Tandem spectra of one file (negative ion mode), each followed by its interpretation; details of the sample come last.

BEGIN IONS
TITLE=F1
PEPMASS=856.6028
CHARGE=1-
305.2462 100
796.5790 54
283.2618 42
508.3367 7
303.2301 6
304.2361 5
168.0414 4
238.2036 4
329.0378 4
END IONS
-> [M+HCOO]- of PC 18:0_20:3, C46H86NO8P (rule-based lipid annotation). Elutes at 658 s. Collision energy 25.
Annotated peaks: 168.0414 C4H11NO4P- | 283.2618 C18H35O2- | 303.2301 C20H31O2- | 305.2462 C20H33O2- | 508.3367 C25H51NO7P- | 796.5790 C45H83NO8P- (C2H4O2 lost)

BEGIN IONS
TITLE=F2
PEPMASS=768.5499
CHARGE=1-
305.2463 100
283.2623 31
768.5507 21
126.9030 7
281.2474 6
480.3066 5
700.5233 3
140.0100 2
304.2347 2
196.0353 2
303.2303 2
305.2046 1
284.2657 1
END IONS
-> Lipid: PE 18:0_20:3 (C43H80NO8P, [M-H]-). Elutes at 670 s. Collision energy 25.
Annotated peaks: 281.2474 C18H33O2- | 283.2623 C18H35O2- | 305.2463 C20H33O2- | 480.3066 C23H47NO7P- | 768.5507 C43H79NO8P- precursor

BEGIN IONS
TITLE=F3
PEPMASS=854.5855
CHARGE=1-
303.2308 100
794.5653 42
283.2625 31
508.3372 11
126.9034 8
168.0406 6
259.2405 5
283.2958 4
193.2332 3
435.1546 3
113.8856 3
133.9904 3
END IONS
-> Lipid: PC 18:0_20:4 (C46H84NO8P, [M+HCOO]-). Elutes at 637 s. Collision energy 25.
Annotated peaks: 259.2405 C19H31- | 283.2625 C18H35O2- | 303.2308 C20H31O2- | 508.3372 C25H51NO7P- | 794.5653 C45H81NO8P- (C2H4O2 lost)

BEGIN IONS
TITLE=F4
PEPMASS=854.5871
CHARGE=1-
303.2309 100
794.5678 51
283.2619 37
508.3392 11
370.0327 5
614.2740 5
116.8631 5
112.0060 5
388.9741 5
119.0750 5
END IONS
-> Level 3: PC 18:0_20:4 | C46H84NO8P | [M+HCOO]-. Double-bond positions are not determined. Elutes at 653 s. Collision energy 25.
Annotated peaks: 283.2619 C18H35O2- | 303.2309 C20H31O2-

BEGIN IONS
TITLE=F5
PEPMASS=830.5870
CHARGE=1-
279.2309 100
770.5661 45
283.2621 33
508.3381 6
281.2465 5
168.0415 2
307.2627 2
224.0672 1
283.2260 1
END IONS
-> Fragments are those of a phosphatidylcholine. Mass fits PC 18:0_18:2, C44H84NO8P, as [M+HCOO]-. Elutes at 637 s. Collision energy 25.
Annotated peaks: 279.2309 C18H31O2- | 281.2465 C18H33O2- | 283.2621 C18H35O2- | 508.3381 C25H51NO7P- | 770.5661 C43H81NO8P- (C2H4O2 lost)

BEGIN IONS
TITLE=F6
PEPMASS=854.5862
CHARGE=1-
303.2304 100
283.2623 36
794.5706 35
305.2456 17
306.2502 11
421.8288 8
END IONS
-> [M+HCOO]- of PC 38:4, C46H84NO8P. Confidence 0.93. Elutes at 664 s. Collision energy 25.
Annotated peaks: 283.2623 C18H35O2- | 303.2304 C20H31O2- | 305.2456 C20H33O2-

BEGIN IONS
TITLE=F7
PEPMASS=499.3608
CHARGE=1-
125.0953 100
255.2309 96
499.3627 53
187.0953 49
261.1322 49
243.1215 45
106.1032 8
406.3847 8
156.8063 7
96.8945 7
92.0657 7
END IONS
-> Ion formula C28H51O7-; adduct and structure open. Class: Glycerolipids. Confidence 1.00. Elutes at 647 s. Collision energy 25.
Annotated peaks: 125.0953 C8H13O- | 187.0953 C9H15O4- | 243.1215 C12H19O5- | 255.2309 C16H31O2- | 261.1322 C12H21O6- | 499.3627 C28H51O7- precursor

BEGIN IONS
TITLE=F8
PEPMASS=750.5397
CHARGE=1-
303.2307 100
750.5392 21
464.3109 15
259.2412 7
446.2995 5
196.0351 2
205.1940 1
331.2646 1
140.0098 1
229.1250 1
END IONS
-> Ion formula C43H77NO7P-; adduct and structure open. Class: Glycerophospholipids. Confidence 1.00. Elutes at 664 s. Collision energy 25.
Annotated peaks: 259.2412 C19H31- | 303.2307 C20H31O2- | 446.2995 C23H45NO5P- | 464.3109 C23H47NO6P- | 750.5392 C43H77NO7P- precursor

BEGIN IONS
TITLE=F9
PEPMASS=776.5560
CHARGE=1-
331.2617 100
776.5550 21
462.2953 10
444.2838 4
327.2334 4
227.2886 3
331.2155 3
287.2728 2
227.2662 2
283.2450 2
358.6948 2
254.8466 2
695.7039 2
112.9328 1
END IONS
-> Likely formula C45H80NO7P ([M-H]-, ion C45H79NO7P-). Class: Glycerophospholipids. Confidence 0.97. Elutes at 654 s. Collision energy 25.
Annotated peaks: 331.2617 C22H35O2- | 444.2838 C23H43NO5P- | 462.2953 C23H45NO6P- | 776.5550 C45H79NO7P- precursor

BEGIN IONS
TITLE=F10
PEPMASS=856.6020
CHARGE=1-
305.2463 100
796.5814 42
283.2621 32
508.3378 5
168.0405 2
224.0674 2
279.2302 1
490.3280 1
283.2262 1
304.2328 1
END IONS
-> Fragments are those of a phosphatidylcholine. Mass fits PC 18:0_20:3, C46H86NO8P, as [M+HCOO]-. Chain lengths come from the fragments; sn-positions and double-bond positions are open. Elutes at 651 s. Collision energy 25.
Annotated peaks: 283.2621 C18H35O2- | 305.2463 C20H33O2- | 508.3378 C25H51NO7P- | 796.5814 C45H83NO8P- (C2H4O2 lost)

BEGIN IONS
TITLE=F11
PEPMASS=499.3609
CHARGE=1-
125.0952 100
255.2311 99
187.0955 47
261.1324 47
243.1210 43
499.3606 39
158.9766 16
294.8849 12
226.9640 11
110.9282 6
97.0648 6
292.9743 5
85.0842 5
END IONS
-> Ion formula C28H51O7-; adduct and structure open. Class: Glycerolipids. Confidence 1.00. Elutes at 654 s. Collision energy 25.
Annotated peaks: 97.0648 C6H9O- | 125.0952 C8H13O- | 187.0955 C9H15O4- | 243.1210 C12H19O5- | 255.2311 C16H31O2- | 261.1324 C12H21O6- | 499.3606 C28H51O7- precursor

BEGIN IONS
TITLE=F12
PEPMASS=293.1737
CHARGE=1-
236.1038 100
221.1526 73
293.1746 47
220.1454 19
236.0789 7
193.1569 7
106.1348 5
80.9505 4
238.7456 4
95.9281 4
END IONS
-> Likely formula C17H26O4 ([M-H]-, ion C17H25O4-). Confidence 0.97. Elutes at 637 s. Collision energy 25.
Annotated peaks: 220.1454 C14H20O2-• | 221.1526 C14H21O2- (C3H4O2 lost) | 236.1038 C13H16O4-• | 293.1746 C17H25O4- precursor
Structure candidates for C17H26O4 [M-H]-, most likely first: CC(C)(C)C1=CC(O)(CCC(=O)O)C=C(C(C)(C)C)C1=O 0.36 | CCOC(=O)C1=CC(O)(C(C)(C)C)C(=O)C(C(C)(C)C)=C1 0.04 | (3,5-ditert-butyl-4-hydroxyphenyl) 3-hydroxypropanoate, CC(C)(C)c1cc(OC(=O)CCO)cc(C(C)(C)C)c1O 0.04 | something else 0.56

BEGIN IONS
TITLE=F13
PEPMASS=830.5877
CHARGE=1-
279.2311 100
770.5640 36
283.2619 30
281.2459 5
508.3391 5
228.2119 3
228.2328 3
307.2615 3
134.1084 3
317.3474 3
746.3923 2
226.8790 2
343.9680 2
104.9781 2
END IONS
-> [M+HCOO]- of PC 18:0_18:2, C44H84NO8P (rule-based lipid annotation). Elutes at 651 s. Collision energy 25.
Annotated peaks: 279.2311 C18H31O2- | 281.2459 C18H33O2- | 283.2619 C18H35O2- | 770.5640 C43H81NO8P- (C2H4O2 lost)

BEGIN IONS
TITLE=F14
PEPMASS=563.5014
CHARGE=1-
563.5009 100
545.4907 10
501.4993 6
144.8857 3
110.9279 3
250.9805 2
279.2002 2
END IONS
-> Ion formula C36H67O4-; adduct and structure open. Class: Fatty Acyls. Confidence 0.98. Elutes at 659 s. Collision energy 25.
Annotated peaks: 501.4993 C35H65O- (CH2O3 lost) | 545.4907 C36H65O3- (H2O lost) | 563.5009 C36H67O4- precursor
Structure candidates for C36H68O4 [M-H]-, most likely first: 9-[(Z)-non-3-enyl]-10-octylnonadecanedioic acid, CCCCCC=CCCC(CCCCCCCC(=O)O)C(CCCCCCCC)CCCCCCCCC(=O)O 0.07 | something else 0.93

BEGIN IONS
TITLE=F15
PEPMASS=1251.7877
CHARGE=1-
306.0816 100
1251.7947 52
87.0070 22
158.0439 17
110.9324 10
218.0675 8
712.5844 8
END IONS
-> Unassigned. Elutes at 652 s. Collision energy 25.

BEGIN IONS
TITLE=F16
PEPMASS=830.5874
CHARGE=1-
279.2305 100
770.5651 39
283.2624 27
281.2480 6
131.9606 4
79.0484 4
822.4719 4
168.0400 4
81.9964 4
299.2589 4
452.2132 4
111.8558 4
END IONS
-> Head-group and chain ions give phosphatidylcholine: PC 18:0_18:2, C44H84NO8P, [M+HCOO]-. Elutes at 666 s. Collision energy 25.
Annotated peaks: 279.2305 C18H31O2- | 283.2624 C18H35O2- | 770.5651 C43H81NO8P- (C2H4O2 lost)

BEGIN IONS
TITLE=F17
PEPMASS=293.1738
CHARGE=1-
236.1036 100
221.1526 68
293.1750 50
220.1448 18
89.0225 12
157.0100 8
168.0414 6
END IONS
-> Ion formula C17H25O4-; adduct and structure open. Confidence 1.00. Elutes at 656 s. Collision energy 25.
Annotated peaks: 220.1448 C14H20O2-• | 221.1526 C14H21O2- (C3H4O2 lost) | 236.1036 C13H16O4-• | 293.1750 C17H25O4- precursor

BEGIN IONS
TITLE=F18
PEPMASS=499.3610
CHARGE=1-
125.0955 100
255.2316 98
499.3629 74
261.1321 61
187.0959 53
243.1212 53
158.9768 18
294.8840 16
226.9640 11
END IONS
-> Ion formula C28H51O7-; adduct and structure open. Class: Glycerolipids. Confidence 1.00. Elutes at 669 s. Collision energy 25.
Annotated peaks: 125.0955 C8H13O- | 187.0959 C9H15O4- | 243.1212 C12H19O5- | 255.2316 C16H31O2- | 261.1321 C12H21O6- | 499.3629 C28H51O7- precursor

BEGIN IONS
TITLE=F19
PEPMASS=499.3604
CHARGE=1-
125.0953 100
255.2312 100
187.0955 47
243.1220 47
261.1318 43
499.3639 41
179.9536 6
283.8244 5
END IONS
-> Ion formula C28H51O7-; adduct and structure open. Confidence 1.00. Elutes at 640 s. Collision energy 25.
Annotated peaks: 125.0953 C8H13O- | 187.0955 C9H15O4- | 243.1220 C12H19O5- | 255.2312 C16H31O2- | 261.1318 C12H21O6- | 499.3639 C28H51O7- precursor

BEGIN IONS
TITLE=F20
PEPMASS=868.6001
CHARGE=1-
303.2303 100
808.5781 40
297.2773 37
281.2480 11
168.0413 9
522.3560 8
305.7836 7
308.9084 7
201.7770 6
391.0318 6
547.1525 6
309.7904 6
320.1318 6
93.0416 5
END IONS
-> Lipid: PC 19:0_20:4 (C47H86NO8P, [M+HCOO]-). Elutes at 638 s. Collision energy 25.
Annotated peaks: 168.0413 C4H11NO4P- | 297.2773 C19H37O2- | 303.2303 C20H31O2- | 808.5781 C46H83NO8P- (C2H4O2 lost)

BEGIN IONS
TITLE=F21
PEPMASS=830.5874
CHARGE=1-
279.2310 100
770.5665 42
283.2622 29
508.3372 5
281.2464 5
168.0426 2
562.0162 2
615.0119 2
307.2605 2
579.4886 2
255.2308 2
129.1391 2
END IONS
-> PC 18:0_18:2, C44H84NO8P, [M+HCOO]-; phosphatidylcholine by its class-specific fragments. Elutes at 644 s. Collision energy 25.
Annotated peaks: 279.2310 C18H31O2- | 281.2464 C18H33O2- | 283.2622 C18H35O2- | 508.3372 C25H51NO7P- | 770.5665 C43H81NO8P- (C2H4O2 lost)

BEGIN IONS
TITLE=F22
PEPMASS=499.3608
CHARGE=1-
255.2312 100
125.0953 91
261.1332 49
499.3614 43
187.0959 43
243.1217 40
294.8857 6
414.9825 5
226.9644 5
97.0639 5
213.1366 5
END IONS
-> Ion formula C28H51O7-; adduct and structure open. Class: Glycerolipids. Confidence 1.00. Elutes at 661 s. Collision energy 25.
Annotated peaks: 125.0953 C8H13O- | 187.0959 C9H15O4- | 243.1217 C12H19O5- | 255.2312 C16H31O2- | 261.1332 C12H21O6- | 499.3614 C28H51O7- precursor

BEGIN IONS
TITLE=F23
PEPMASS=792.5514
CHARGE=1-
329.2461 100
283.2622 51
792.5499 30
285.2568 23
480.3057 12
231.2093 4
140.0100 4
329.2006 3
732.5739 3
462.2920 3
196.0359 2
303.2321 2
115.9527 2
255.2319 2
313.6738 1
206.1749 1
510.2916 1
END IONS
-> Head-group and chain ions give phosphatidylethanolamine: PE 18:0_22:5, C45H80NO8P, [M-H]-. Double-bond positions are not determined. Elutes at 657 s. Collision energy 25.
Annotated peaks: 140.0100 C2H7NO4P- | 231.2093 C17H27- | 283.2622 C18H35O2- | 285.2568 C21H33- | 329.2461 C22H33O2- | 480.3057 C23H47NO7P- | 792.5499 C45H79NO8P- precursor

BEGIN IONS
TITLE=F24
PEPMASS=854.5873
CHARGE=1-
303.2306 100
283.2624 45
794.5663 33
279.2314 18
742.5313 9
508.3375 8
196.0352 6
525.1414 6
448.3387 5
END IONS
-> PC 18:0_20:4, C46H84NO8P, [M+HCOO]-; phosphatidylcholine by its class-specific fragments. Elutes at 646 s. Collision energy 25.
Annotated peaks: 279.2314 C18H31O2- | 283.2624 C18H35O2- | 303.2306 C20H31O2- | 448.3387 C27H46NO4- | 508.3375 C25H51NO7P- | 742.5313 C41H77NO8P- (C6H8O2 lost) | 794.5663 C45H81NO8P- (C2H4O2 lost)

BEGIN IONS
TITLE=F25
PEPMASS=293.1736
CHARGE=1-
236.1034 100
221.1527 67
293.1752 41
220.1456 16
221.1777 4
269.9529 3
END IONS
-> Likely formula C17H26O4 ([M-H]-, ion C17H25O4-). Confidence 0.99. Elutes at 645 s. Collision energy 25.
Annotated peaks: 220.1456 C14H20O2-• | 221.1527 C14H21O2- (C3H4O2 lost) | 236.1034 C13H16O4-• | 293.1752 C17H25O4- precursor
Structure candidates for C17H26O4 [M-H]-, most likely first: CC(C)(C)C1=CC(O)(CCC(=O)O)C=C(C(C)(C)C)C1=O 0.37 | CCOC(=O)C1=CC(O)(C(C)(C)C)C(=O)C(C(C)(C)C)=C1 0.04 | (3,5-ditert-butyl-4-hydroxyphenyl) 3-hydroxypropanoate, CC(C)(C)c1cc(OC(=O)CCO)cc(C(C)(C)C)c1O 0.04 | something else 0.55

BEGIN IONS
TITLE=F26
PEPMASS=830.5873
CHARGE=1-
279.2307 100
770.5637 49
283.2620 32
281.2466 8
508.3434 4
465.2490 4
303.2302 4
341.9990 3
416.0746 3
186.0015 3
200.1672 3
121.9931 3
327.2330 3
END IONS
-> [M+HCOO]- of PC 18:0_18:2, C44H84NO8P (rule-based lipid annotation). Elutes at 659 s. Collision energy 25.
Annotated peaks: 279.2307 C18H31O2- | 281.2466 C18H33O2- | 283.2620 C18H35O2- | 770.5637 C43H81NO8P- (C2H4O2 lost)

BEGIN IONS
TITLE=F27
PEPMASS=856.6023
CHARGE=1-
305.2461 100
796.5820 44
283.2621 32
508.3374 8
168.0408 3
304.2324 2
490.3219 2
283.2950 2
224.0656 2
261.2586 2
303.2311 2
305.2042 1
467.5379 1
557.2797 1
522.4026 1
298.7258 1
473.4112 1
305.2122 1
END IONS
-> Head-group and chain ions give phosphatidylcholine: PC 18:0_20:3, C46H86NO8P, [M+HCOO]-. Double-bond positions are not determined. Elutes at 666 s. Collision energy 25.
Annotated peaks: 283.2621 C18H35O2- | 305.2461 C20H33O2- | 508.3374 C25H51NO7P- | 796.5820 C45H83NO8P- (C2H4O2 lost)

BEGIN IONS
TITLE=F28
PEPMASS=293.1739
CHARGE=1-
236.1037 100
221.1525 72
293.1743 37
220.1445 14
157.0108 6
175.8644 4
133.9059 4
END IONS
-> Ion formula C17H25O4-; adduct and structure open. Confidence 1.00. Elutes at 666 s. Collision energy 25.
Annotated peaks: 220.1445 C14H20O2-• | 221.1525 C14H21O2- (C3H4O2 lost) | 236.1037 C13H16O4-• | 293.1743 C17H25O4- precursor

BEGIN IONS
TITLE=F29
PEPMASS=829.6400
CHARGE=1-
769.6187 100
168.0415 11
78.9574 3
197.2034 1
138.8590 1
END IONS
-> Fragments are those of a sphingomyelin. Mass fits SM 40:2;O2, C45H89N2O6P, as [M+HCOO]-. Elutes at 673 s. Collision energy 25.
Annotated peaks: 168.0415 C4H11NO4P- | 769.6187 C44H86N2O6P- (C2H4O2 lost)

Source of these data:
Organism: Mus musculus
MS platform: Thermo Q Exactive Plus Orbitrap
Method: negative mode, reversed phase C18
Material: liver
Treatment: high-fat diet
Genotype: wild type
Time: 16 weeks
Run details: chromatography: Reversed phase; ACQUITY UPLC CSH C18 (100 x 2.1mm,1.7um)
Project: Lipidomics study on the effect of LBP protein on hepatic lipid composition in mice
